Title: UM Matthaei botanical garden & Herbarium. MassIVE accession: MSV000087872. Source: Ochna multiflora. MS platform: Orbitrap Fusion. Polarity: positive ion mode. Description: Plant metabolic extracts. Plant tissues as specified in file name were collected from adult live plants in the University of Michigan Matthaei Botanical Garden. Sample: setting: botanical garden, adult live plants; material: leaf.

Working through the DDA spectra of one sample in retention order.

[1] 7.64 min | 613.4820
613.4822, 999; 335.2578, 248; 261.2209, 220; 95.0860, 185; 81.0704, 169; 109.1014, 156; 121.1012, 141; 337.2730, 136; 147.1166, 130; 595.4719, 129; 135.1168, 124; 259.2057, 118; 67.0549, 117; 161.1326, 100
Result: The ion is C39H65O5+. Likely class: Glycerolipids.

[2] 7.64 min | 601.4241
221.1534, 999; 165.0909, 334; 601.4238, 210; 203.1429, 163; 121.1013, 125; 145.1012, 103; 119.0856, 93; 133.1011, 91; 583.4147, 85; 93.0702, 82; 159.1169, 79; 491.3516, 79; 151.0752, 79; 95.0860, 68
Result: The ion is C40H57O4+. Likely class: Prenol lipids.

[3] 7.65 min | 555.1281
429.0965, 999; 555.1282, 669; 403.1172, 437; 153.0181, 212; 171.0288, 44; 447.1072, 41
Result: Likely formula C31H22O10 ([M+H]+, ion C31H23O10+). Likely class: Flavonoids.

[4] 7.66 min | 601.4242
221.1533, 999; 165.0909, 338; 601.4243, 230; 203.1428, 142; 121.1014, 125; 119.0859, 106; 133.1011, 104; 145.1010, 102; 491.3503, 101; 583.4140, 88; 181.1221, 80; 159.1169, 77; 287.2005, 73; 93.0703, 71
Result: The ion is C40H57O4+. Likely class: Prenol lipids.

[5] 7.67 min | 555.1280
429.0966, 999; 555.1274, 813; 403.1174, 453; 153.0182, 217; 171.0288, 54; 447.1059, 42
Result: Likely formula C31H22O10 ([M+H]+, ion C31H23O10+). Likely class: Flavonoids.

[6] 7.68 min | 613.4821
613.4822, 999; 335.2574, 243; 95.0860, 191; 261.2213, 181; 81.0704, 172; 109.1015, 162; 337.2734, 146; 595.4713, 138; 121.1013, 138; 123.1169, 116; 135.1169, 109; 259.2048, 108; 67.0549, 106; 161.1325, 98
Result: Likely formula C39H64O5 ([M+H]+, ion C39H65O5+). Likely class: Glycerolipids.

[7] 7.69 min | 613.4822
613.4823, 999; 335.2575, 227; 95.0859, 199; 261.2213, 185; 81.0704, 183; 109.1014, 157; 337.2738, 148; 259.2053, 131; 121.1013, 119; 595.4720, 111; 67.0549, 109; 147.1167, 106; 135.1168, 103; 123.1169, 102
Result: Likely formula C39H64O5 ([M+H]+, ion C39H65O5+). Likely class: Glycerolipids.

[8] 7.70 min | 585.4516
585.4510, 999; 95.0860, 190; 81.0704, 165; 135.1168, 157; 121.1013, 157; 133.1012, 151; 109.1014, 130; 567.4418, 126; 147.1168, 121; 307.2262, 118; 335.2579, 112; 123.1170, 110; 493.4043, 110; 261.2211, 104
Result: The ion is C37H61O5+.

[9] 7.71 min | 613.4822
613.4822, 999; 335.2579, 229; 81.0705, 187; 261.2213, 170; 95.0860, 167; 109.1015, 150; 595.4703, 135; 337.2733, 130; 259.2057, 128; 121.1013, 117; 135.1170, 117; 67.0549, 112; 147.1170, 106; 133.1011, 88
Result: Likely formula C39H64O5 ([M+H]+, ion C39H65O5+). Likely class: Glycerolipids.

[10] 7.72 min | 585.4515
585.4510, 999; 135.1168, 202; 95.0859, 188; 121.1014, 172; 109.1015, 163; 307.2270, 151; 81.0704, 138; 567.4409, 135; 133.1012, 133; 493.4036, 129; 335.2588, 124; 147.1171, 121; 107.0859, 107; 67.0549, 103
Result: The ion is C37H61O5+.

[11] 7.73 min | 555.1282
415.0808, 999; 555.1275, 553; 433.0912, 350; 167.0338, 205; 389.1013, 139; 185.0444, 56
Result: Likely formula C31H22O10 ([M+H]+, ion C31H23O10+). Likely class: Flavonoids.

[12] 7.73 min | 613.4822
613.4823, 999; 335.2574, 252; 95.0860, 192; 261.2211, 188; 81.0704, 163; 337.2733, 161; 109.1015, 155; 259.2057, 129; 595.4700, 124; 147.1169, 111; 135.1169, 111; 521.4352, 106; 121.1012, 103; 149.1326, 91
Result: Likely formula C39H64O5 ([M+H]+, ion C39H65O5+). Likely class: Glycerolipids.

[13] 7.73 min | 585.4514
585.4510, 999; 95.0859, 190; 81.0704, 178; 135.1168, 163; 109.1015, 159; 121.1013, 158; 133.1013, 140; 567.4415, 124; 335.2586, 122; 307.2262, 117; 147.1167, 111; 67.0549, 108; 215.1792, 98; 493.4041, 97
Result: The ion is C37H61O5+.

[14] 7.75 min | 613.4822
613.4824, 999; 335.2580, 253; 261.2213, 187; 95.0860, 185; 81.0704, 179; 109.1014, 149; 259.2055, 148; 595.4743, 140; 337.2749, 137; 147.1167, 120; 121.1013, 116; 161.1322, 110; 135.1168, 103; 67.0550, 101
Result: Likely formula C39H64O5 ([M+H]+, ion C39H65O5+). Likely class: Glycerolipids.

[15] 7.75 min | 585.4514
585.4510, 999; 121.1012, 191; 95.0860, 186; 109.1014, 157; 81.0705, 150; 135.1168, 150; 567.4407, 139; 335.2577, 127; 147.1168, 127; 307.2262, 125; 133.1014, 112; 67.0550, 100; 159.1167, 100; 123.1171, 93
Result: The ion is C37H61O5+.

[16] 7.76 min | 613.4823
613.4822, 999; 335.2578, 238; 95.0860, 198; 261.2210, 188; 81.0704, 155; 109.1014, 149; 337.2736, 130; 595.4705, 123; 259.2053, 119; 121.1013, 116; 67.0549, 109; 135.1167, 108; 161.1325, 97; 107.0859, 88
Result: Likely formula C39H64O5 ([M+H]+, ion C39H65O5+). Likely class: Glycerolipids.

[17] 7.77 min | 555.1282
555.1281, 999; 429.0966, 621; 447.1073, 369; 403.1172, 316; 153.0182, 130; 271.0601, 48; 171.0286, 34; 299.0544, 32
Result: Likely formula C31H22O10 ([M+H]+, ion C31H23O10+). Likely class: Flavonoids.

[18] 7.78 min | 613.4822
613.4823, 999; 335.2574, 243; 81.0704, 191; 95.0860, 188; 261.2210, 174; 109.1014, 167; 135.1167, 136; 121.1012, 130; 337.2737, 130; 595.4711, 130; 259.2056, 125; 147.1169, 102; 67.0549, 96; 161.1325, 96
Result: Likely formula C39H64O5 ([M+H]+, ion C39H65O5+). Likely class: Glycerolipids.

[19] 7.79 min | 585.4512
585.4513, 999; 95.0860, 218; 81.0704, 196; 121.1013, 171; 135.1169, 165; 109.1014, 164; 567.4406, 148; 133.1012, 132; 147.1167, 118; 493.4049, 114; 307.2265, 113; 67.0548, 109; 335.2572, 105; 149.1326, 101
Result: The ion is C37H61O5+.

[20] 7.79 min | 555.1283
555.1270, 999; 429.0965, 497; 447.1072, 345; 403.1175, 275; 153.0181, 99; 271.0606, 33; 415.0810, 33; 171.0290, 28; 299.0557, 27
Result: Likely formula C31H22O10 ([M+H]+, ion C31H23O10+). Likely class: Flavonoids.

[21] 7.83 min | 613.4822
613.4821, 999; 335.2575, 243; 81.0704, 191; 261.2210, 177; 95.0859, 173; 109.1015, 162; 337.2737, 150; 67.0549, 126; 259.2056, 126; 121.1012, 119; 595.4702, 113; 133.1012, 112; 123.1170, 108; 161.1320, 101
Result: Likely formula C39H64O5 ([M+H]+, ion C39H65O5+). Likely class: Glycerolipids.

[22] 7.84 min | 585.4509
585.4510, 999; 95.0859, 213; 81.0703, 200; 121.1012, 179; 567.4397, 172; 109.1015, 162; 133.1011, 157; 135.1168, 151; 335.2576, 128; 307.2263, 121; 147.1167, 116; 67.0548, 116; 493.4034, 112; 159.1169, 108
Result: The ion is C37H61O5+. Likely class: Glycerolipids.

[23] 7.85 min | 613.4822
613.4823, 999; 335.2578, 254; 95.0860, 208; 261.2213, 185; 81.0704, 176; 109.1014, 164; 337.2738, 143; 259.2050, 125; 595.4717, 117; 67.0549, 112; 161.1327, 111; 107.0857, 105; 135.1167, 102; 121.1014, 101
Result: Likely formula C39H64O5 ([M+H]+, ion C39H65O5+). Likely class: Glycerolipids.

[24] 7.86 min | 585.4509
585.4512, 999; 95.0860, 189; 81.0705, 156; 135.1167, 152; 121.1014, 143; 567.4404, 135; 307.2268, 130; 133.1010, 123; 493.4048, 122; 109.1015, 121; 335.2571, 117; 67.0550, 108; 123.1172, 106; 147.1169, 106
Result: The ion is C37H61O5+.

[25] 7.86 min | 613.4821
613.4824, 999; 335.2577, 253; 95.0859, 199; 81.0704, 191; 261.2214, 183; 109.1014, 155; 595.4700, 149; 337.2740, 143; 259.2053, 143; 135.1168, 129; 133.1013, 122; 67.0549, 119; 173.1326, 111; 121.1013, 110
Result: The ion is C39H65O5+. Likely class: Glycerolipids.

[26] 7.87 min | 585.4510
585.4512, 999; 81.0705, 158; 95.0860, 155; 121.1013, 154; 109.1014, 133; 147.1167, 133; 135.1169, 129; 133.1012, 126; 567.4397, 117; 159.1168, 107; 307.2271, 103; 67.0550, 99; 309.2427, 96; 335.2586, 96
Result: The ion is C37H61O5+.

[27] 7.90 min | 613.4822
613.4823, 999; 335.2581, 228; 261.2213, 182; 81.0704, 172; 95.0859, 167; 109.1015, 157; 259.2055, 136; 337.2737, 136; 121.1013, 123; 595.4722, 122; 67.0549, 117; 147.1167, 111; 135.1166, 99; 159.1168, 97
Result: The ion is C39H65O5+. Likely class: Glycerolipids.

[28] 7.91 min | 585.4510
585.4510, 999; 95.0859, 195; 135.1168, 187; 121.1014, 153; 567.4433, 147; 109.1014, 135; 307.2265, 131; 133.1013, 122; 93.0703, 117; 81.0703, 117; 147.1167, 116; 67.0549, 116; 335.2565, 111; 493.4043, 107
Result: The ion is C37H61O5+.

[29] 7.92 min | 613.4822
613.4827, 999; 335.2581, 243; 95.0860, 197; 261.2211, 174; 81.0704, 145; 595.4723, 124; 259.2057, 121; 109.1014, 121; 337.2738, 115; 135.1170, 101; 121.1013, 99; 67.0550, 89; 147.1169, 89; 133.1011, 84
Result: The ion is C39H65O5+. Likely class: Glycerolipids.

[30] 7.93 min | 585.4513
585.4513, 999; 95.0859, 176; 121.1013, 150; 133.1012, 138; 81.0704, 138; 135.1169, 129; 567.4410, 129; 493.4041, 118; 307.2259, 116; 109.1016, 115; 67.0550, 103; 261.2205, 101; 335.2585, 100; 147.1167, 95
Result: The ion is C37H61O5+.
